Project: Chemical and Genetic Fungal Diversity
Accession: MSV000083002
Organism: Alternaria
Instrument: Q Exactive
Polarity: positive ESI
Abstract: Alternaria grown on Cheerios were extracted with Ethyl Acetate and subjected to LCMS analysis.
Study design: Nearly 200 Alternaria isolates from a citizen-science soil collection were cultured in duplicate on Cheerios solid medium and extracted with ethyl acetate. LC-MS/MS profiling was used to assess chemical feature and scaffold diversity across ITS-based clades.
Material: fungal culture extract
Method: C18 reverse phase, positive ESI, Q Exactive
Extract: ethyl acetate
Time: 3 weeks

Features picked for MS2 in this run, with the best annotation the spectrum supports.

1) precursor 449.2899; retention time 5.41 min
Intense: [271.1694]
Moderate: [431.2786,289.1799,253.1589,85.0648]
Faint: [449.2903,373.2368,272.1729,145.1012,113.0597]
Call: Composition C26H41O6+; not identified further. Confidence 0.98.

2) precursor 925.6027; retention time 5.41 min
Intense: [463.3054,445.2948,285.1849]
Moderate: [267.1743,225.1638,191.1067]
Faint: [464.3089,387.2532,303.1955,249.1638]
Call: Composition C54H85O12+; not identified further. Class: Steroids and steroid derivatives. Confidence 0.92.

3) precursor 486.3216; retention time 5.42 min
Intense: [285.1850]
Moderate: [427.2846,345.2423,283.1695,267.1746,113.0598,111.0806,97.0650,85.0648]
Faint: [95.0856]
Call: Tentative composition C29H44NO5+. Confidence 0.76.

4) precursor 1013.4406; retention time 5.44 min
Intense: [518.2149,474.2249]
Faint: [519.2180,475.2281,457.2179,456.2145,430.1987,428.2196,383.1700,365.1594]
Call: Composition C56H66N2NaO14+; not identified further. Confidence 0.98.

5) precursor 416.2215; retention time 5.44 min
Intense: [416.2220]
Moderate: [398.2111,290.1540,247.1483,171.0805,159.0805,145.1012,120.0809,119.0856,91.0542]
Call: Composition C27H30NO3+; not identified further. Possibly formed in the source. Confidence 0.92.

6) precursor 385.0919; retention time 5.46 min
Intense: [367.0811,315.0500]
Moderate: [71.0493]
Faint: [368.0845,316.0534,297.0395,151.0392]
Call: Composition C20H17O8+; not identified further. Confidence 0.98.

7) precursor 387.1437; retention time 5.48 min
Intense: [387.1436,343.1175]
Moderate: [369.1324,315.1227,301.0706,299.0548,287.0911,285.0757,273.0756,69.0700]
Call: Composition C21H23O7+; not identified further. Confidence 1.00.

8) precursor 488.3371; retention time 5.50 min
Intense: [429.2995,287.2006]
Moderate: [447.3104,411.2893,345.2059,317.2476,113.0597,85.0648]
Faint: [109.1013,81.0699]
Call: Tentative composition C29H46NO5+. Another ion of the same compound would help confirm this. Confidence 0.79.

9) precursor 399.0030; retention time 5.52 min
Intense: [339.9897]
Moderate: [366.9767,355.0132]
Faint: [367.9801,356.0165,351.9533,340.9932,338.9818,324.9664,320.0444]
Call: C17H13Cl2O7+; most likely C17H12Cl2O7 as [M+H]+. No structure assigned. Class: Benzofurans. Confidence 0.95.
Structure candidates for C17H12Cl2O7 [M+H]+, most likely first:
  Geodin, COC(=O)C1=CC(=O)C=C(OC)C12Oc1c(Cl)c(C)c(Cl)c(O)c1C2=O: 0.27
  COC(=O)C1=CC(=O)C=C(C)C12Oc1c(Cl)c(OC)c(Cl)c(O)c1C2=O (in silico): 0.04
  not listed: 0.69

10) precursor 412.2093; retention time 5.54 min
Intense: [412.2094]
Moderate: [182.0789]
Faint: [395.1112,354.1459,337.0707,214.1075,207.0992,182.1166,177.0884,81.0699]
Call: C22H31NNaO5+; most likely C22H31NO5 as [M+Na]+. No structure assigned. Confidence 0.93.

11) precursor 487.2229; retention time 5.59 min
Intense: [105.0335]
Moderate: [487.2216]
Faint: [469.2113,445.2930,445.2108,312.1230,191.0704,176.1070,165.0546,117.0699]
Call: C29H31N2O5+; most likely C29H30N2O5 as [M+H]+. No structure assigned. Class: Benzodioxoles. Confidence 0.96.
Structure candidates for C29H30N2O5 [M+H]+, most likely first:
  Chrysosporazine D, COc1cc(CC2CN(C(C)=O)C(Cc3ccccc3)CN2C(=O)c2ccccc2)cc2c1OCO2: 0.45
  Chrysosporazine U, COc1cc(CC2CN(C(=O)c3ccccc3)C(Cc3ccccc3)CN2C(C)=O)cc2c1OCO2: 0.21
  not listed: 0.34

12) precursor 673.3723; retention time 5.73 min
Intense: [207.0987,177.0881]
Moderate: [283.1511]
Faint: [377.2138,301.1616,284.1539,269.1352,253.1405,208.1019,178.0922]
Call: Unknown.

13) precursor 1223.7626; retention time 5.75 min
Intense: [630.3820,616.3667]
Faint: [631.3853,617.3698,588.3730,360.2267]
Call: Not annotated.

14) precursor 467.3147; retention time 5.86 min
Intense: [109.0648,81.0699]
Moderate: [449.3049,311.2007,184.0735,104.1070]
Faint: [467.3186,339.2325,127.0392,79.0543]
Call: Composition C30H43O4+; not identified further. Confidence 1.00.

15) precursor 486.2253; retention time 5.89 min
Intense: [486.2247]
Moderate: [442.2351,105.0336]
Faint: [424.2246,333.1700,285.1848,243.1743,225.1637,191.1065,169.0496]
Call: C28H33NNaO5+; most likely C28H33NO5 as [M+Na]+. No structure assigned. Confidence 0.96.

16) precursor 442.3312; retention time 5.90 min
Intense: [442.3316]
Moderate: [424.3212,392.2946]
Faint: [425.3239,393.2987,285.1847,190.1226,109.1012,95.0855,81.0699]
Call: C28H44NO3+; most likely C28H43NO3 as [M+H]+. No structure assigned. Confidence 0.84.

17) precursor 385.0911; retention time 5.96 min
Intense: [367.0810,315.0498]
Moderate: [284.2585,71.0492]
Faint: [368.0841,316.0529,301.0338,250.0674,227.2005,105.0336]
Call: Composition C20H17O8+; not identified further. Confidence 0.98.

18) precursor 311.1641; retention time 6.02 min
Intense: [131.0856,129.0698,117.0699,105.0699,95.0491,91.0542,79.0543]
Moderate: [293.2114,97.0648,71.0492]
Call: Composition C20H23O3+; not identified further. Confidence 0.99.

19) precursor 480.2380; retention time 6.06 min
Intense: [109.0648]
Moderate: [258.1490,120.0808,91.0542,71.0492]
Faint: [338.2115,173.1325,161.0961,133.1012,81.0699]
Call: Composition C28H34NO6+; not identified further. Confidence 0.98.
Structure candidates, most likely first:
  CC1CC=CC2C3OC3(C)C(C)C3C(Cc4ccccc4)NC(=O)C23OC(=O)OCCC(C)(O)C1=O as [M+H-H2O]+: 0.10
  CC1C=COC(=O)OC23C(O)=NC(Cc4ccccc4)C2C(C)C2(C)OC2C3C=CCC(C)C1=O as [M+H]+: 0.07
  not listed: 0.83

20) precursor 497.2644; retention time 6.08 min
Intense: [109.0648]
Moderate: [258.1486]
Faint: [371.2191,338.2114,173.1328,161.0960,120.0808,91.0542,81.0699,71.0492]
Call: C28H37N2O6+; most likely C28H33NO6 as [M+NH4]+. No structure assigned. Confidence 0.97.
Structure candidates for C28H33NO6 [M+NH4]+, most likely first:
  CC1C=COC(=O)OC23C(O)=NC(Cc4ccccc4)C2C(C)C2(C)OC2C3C=CCC(C)C1=O: 0.28
  not listed: 0.72

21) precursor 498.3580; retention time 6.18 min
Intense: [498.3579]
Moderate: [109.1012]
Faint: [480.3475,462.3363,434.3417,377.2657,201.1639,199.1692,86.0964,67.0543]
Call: Composition C31H48NO4+; not identified further. Confidence 0.99.

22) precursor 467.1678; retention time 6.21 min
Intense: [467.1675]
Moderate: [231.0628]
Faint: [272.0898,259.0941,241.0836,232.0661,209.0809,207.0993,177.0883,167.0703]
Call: C24H28NaO8+; most likely C24H28O8 as [M+Na]+. No structure assigned. Confidence 0.95.
Structure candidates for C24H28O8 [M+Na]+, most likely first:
  Mallotojaponin, COc1c(C)c(O)c(C(C)=O)c(O)c1Cc1c(O)c(CC=C(C)C)c(O)c(C(C)=O)c1O: 0.16
  mallotochroman, COc1c(C)c(O)c(C(C)=O)c(O)c1Cc1c(O)c2c(c(C(C)=O)c1O)OC(C)(C)CC2: 0.03
  not listed: 0.81

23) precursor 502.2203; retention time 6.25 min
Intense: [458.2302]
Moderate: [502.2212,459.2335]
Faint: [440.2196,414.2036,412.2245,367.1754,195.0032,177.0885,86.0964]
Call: C28H33NNaO6+; most likely C28H33NO6 as [M+Na]+. No structure assigned. Confidence 0.94.
Structure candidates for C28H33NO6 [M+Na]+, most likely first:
  CC1C=COC(=O)OC23C(O)=NC(Cc4ccccc4)C2C(C)C2(C)OC2C3C=CCC(C)C1=O: 0.09
  CC1=C(C)C2C(Cc3ccccc3)NC(=O)C23OC(=O)OC=CC(C)C(=O)C(C)CC=CC3C1O (in silico): 0.03
  not listed: 0.88

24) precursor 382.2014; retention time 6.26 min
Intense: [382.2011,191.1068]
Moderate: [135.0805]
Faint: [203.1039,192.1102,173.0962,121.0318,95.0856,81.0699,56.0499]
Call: Composition C23H28NO4+; not identified further. Class: Benzene and substituted derivatives. Confidence 0.96.

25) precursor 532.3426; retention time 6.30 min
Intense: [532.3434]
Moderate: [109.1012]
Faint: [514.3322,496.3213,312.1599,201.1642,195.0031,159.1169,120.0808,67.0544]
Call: The ion is best explained as C34H46NO4+.

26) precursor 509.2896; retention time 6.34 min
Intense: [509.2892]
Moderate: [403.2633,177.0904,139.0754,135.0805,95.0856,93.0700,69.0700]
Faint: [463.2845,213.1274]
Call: Composition C31H41O6+; not identified further. Confidence 0.94.

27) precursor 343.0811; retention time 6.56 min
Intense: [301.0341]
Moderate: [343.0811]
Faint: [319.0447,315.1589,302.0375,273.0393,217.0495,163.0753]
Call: Tentative composition C18H15O7+. Confidence 0.74.
Structure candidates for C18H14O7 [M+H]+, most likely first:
  CC1(C)C=Cc2c(c(O)c3oc4c(O)ccc(O)c4c(=O)c3c2O)O1: 0.27
  not listed: 0.73

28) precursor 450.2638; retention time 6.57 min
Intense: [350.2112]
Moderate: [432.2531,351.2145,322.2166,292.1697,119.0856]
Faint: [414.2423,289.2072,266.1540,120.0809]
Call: Composition C28H36NO4+; not identified further. Confidence 1.00.

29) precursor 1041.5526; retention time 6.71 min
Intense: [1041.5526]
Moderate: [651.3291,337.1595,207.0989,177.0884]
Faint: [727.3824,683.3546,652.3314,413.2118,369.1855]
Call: Unknown.

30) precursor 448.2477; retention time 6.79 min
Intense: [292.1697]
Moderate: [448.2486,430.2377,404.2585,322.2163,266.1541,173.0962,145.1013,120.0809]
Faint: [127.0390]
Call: Composition C28H34NO4+; not identified further. Confidence 1.00.
Structure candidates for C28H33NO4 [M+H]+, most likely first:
  arthriniumnin A, CC1=CCC(=O)OC23C(=O)NC(Cc4ccccc4)C2C(C)C(C)=CC3C=CCC(C)C1=O: 0.30
  not listed: 0.70

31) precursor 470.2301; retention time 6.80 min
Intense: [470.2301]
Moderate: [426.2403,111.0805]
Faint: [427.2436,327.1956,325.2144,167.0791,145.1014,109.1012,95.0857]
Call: Composition C28H33NNaO4+; not identified further. Another ion of the same compound would help confirm this. Confidence 0.98.

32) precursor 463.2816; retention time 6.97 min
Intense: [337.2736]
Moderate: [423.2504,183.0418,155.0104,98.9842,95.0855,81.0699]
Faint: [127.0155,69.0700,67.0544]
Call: C23H44O7P+; most likely C23H43O7P as [M+H]+. No structure assigned. Class: Glycerophospholipids. Confidence 0.95.
Structure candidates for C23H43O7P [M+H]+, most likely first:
  CCCCCC=CCC=CCCCCCCCC(=O)OCC(O)COP(=O)(O)OCC: 0.50
  CCCCCC=CCC=CCCCCCCCC(=O)OC(CO)COP(=O)(O)OCC (in silico): 0.03
  not listed: 0.47

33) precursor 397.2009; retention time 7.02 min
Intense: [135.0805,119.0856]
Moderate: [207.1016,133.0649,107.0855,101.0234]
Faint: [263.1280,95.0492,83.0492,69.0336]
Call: Tentative composition C24H29O5+. Confidence 0.74.

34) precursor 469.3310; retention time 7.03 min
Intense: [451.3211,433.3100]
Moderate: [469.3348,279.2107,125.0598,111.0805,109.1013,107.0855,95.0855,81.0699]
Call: Composition C30H45O4+; not identified further. Confidence 1.00.

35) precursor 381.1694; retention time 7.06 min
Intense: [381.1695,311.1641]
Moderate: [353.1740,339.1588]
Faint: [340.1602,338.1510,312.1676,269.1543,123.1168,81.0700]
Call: C23H25O5+; most likely C23H24O5 as [M+H]+. No structure assigned. Confidence 0.90.
Structure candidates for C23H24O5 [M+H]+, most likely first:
  rotiorin, CCC(C)C=C(C)C=CC1=CC2=CC3=C(C(C)=O)C(=O)OC3(C)C(=O)C2=CO1: 0.35
  CCC(C)C=C(C)C=CC1=CC2=CC(=O)C3(C)OC(=O)C(C(C)=O)=C3C2=CO1: 0.20
  not listed: 0.45

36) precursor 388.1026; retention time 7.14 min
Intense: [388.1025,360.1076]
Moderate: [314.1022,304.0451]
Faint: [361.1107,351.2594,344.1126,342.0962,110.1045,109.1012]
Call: Tentative composition C19H18NO8+. Confidence 0.68.

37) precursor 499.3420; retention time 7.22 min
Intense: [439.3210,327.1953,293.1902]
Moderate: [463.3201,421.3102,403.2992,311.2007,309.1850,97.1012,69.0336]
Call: Composition C31H47O5+; not identified further. Confidence 0.99.

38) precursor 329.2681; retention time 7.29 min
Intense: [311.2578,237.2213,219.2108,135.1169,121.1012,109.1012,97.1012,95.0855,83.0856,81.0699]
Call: C19H37O4+; most likely C19H36O4 as [M+H]+. No structure assigned. Class: Glycerolipids. Confidence 0.97.
